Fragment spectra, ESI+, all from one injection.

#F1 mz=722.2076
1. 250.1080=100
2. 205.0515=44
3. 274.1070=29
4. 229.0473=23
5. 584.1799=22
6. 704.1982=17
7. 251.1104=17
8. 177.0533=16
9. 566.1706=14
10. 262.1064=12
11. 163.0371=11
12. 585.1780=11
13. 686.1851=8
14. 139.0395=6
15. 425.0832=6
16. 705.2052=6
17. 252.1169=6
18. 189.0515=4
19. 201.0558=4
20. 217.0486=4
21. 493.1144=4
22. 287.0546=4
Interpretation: C29H33FN7O14+ fits the precursor and fragments; [M+H]+ of C29H32FN7O14. Structure not assigned. It comes off at 49 s.
Peak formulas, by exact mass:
- m/z 704.1982 C29H31FN7O13+ (H2O lost)
- m/z 686.1851 C29H29FN7O12+ (2 H2O lost)
- m/z 585.1780 C22H29N6O13+ (C7H4FNO lost)
- m/z 287.0546 C8H8FN6O5+
- m/z 274.1070 C8H13FN7O3+
- m/z 250.1080 C13H16NO4+
- m/z 139.0395 C7H7O3+

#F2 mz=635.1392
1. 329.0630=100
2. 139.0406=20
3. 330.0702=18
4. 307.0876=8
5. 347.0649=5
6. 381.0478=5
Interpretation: Composition C30H28NaO14+; not identified further. It comes off at 94 s.
Peak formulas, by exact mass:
- m/z 381.0478 C16H13O11+
- m/z 329.0630 C15H14NaO7+

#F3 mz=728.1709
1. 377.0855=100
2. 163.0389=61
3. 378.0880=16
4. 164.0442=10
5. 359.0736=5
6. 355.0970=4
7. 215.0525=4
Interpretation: Unassigned. It comes off at 147 s.

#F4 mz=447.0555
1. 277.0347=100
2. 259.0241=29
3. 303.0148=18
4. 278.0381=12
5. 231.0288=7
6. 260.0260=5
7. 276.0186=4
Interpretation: Composition C20H15O12+; not identified further. Class: Tannins. It comes off at 159 s.
Peak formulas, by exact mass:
- m/z 277.0347 C13H9O7+ (C7H6O5 lost)
- m/z 259.0241 C13H7O6+ (C7H8O6 lost)
- m/z 231.0288 C12H7O5+

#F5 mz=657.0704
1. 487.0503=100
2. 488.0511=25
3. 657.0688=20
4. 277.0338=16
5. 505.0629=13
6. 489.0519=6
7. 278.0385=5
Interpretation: Likely formula C27H22O18 ([M+Na]+, ion C27H22NaO18+). Class: Tannins. It comes off at 159 s.
Candidates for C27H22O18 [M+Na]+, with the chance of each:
- Corilagin, O=C(OC1OC2COC(=O)c3cc(O)c(O)c(O)c3-c3c(cc(O)c(O)c3O)C(=O)OC(C2O)C1O)c1cc(O)c(O)c(O)c1 0.11
- O=C(OC(C(=O)CO)C1OC(=O)c2cc(O)c(O)c(O)c2-c2c(cc(O)c(O)c2O)C(=O)OCC1O)c1cc(O)c(O)c(O)c1 0.08
- sanguiin h4, O=C(OC1OC(CO)C(O)C2OC(=O)c3cc(O)c(O)c(O)c3-c3c(cc(O)c(O)c3O)C(=O)OC12)c1cc(O)c(O)c(O)c1 0.06
- Strictinin, O=C(OC1OC2COC(=O)c3cc(O)c(O)c(O)c3-c3c(cc(O)c(O)c3O)C(=O)OC2C(O)C1O)c1cc(O)c(O)c(O)c1 0.04
- Phyllanemblinin B, O=C(OC1OC(CO)C2OC(=O)c3cc(O)c(O)c(O)c3-c3c(cc(O)c(O)c3O)C(=O)OC1C2O)c1cc(O)c(O)c(O)c1 0.04
- something else 0.67
Peak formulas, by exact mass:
- m/z 657.0688 C27H22NaO18+ precursor
- m/z 505.0629 C22H17O14+ (C5H5NaO4 lost)

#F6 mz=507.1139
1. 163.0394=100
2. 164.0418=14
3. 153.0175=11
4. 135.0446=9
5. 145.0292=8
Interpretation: Composition C23H23O13+; not identified further. It comes off at 215 s.
Peak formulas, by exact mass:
- m/z 163.0394 C9H7O3+
- m/z 145.0292 C9H5O2+
- m/z 135.0446 C8H7O2+

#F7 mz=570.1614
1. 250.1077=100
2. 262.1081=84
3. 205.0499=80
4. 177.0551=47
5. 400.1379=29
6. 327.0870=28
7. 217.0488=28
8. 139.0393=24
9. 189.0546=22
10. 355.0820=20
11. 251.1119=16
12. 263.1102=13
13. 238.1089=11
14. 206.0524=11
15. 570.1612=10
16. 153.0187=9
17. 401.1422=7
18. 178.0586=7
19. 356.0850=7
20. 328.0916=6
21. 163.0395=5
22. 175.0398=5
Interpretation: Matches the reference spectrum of Purines V-VIII gallate. Formula C28H27NO12, ion [M+H]+, structure CCN1C(=O)CCC1c1c(O)cc(O)c2c1OC(c1cc(O)c(O)c(O)c1)C(OC(=O)c1cc(O)c(O)c(O)c1)C2. It comes off at 229 s.
Peak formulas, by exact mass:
- m/z 570.1612 C28H28NO12+ precursor
- m/z 355.0820 C19H15O7+
- m/z 327.0870 C18H15O6+
- m/z 262.1081 C14H16NO4+
- m/z 250.1077 C13H16NO4+
- m/z 238.1089 C12H16NO4+
- m/z 205.0499 C11H9O4+
- m/z 189.0546 C11H9O3+
- m/z 177.0551 C10H9O3+
- m/z 175.0398 C10H7O3+
- m/z 163.0395 C9H7O3+
- m/z 153.0187 C7H5O4+ (*C(=O)c1cc(O)c(O)c(O)c1)
- m/z 139.0393 C7H7O3+

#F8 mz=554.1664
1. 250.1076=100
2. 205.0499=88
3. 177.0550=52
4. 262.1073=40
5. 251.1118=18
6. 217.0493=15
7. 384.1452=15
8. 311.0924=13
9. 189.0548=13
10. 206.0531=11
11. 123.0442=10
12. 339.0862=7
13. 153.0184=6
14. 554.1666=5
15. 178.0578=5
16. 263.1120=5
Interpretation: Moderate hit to Purines I-IV gallate, CCN1C(=O)CCC1c1c(O)cc(O)c2c1OC(c1ccc(O)c(O)c1)C(OC(=O)c1cc(O)c(O)c(O)c1)C2; C28H27NO11 as [M+H]+. The formula is firmer than the structure. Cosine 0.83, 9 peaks. It comes off at 245 s.
Peak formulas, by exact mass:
- m/z 554.1666 C28H28NO11+ precursor
- m/z 384.1452 C21H22NO6+ (C7H6O5 lost)
- m/z 262.1073 C14H16NO4+
- m/z 250.1076 C13H16NO4+
- m/z 205.0499 C11H9O4+
- m/z 189.0548 C11H9O3+
- m/z 177.0550 C10H9O3+
- m/z 153.0184 C7H5O4+
- m/z 123.0442 C7H7O2+

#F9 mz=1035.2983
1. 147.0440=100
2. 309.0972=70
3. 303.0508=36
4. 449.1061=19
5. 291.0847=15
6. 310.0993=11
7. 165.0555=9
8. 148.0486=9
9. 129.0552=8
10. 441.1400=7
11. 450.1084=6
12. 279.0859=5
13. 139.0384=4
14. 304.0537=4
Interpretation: Composition C47H55O26+; not identified further. Class: Flavonoids. It comes off at 266 s.
Peak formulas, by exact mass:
- m/z 441.1400 C20H25O11+
- m/z 309.0972 C15H17O7+
- m/z 303.0508 C15H11O7+
- m/z 165.0555 C9H9O3+
- m/z 147.0440 C9H7O2+
- m/z 139.0384 C7H7O3+
- m/z 129.0552 C6H9O3+

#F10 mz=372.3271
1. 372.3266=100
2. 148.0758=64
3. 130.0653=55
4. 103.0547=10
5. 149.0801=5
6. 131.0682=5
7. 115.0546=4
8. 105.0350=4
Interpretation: Likely formula C25H41NO ([M+H]+, ion C25H42NO+). It comes off at 575 s.
Candidates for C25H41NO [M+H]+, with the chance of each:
- N-hexadecyl-3-phenylprop-2-enamide, CCCCCCCCCCCCCCCCNC(=O)C=Cc1ccccc1 0.21
- CCCCCCCCCCCCCCCC[N+]([O-])=CC=Cc1ccccc1 (in silico) 0.15
- something else 0.64
Peak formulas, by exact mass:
- m/z 372.3266 C25H42NO+ precursor
- m/z 148.0758 C9H10NO+
- m/z 130.0653 C9H8N+
- m/z 115.0546 C9H7+
- m/z 103.0547 C8H7+

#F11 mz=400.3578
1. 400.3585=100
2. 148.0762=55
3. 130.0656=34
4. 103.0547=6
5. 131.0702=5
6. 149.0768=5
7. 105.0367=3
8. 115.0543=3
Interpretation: Formula C27H45NO ([M+H]+), rings plus double bonds: 6. No structure assigned. It comes off at 610 s.
Peak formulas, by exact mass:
- m/z 400.3585 C27H46NO+ precursor
- m/z 148.0762 C9H10NO+
- m/z 130.0656 C9H8N+
- m/z 115.0543 C9H7+
- m/z 103.0547 C8H7+

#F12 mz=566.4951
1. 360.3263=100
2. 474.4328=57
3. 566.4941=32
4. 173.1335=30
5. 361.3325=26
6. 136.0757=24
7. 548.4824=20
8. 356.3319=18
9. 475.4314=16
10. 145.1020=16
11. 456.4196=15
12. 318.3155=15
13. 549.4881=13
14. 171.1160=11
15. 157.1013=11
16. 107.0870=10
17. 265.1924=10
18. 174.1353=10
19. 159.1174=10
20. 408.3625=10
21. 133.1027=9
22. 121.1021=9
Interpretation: Formula C38H63NO2 ([M+H]+), rings plus double bonds: 8. No structure assigned. It comes off at 631 s.
Peak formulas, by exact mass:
- m/z 566.4941 C38H64NO2+ precursor
- m/z 548.4824 C38H62NO+ (H2O lost)
- m/z 475.4314 C35H55+ (C3H9NO2 lost)
- m/z 474.4328 C31H56NO2+ (C7H8 lost)
- m/z 456.4196 C31H54NO+ (C7H10O lost)
- m/z 408.3625 C29H46N+ (C9H18O2 lost)
- m/z 360.3263 C24H42NO+
- m/z 356.3319 C25H42N+
- m/z 318.3155 C22H40N+
- m/z 173.1335 C13H17+
- m/z 159.1174 C12H15+
- m/z 157.1013 C12H13+
- m/z 145.1020 C11H13+
- m/z 136.0757 C8H10NO+
- m/z 121.1021 C9H13+

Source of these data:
Source given for the study: food metagenome
Instrument: maXis
Run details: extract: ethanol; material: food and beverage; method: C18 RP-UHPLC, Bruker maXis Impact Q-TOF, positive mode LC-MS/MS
Dataset: Global Foodomics dataset 3500
Repository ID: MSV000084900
